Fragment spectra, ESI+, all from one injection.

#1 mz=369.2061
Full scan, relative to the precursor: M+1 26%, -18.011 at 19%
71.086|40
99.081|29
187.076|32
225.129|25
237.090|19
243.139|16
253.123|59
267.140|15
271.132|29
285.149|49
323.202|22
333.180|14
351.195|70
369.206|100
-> The ion is C23H29O4+. Eluted at 778 s. Energy setting: 32.

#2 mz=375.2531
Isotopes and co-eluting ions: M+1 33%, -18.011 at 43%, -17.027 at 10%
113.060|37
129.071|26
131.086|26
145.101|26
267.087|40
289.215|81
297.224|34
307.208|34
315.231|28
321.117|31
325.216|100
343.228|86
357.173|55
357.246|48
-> Assigned ions: 343.228 C22H31O3+, 325.216 C22H29O2+, 145.101 C11H13+, 113.060 C6H9O2+. The ion is C23H35O4+. Eluted at 777 s. Energy setting: 32.

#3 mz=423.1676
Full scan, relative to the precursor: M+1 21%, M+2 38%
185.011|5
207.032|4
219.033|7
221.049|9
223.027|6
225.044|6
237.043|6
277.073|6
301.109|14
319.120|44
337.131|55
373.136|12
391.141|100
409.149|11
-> No annotation. Eluted at 780 s. Energy setting: 32.

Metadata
Source: Homo sapiens
Instrument: Thermo Q Exactive HF-X Orbitrap
Study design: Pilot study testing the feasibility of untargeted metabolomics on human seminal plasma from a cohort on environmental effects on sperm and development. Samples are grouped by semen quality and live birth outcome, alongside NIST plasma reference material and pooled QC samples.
Sample: clinical group: low semen quality; birth outcome: Live birth; material: seminal plasma; seminal quality: LSQ
Project: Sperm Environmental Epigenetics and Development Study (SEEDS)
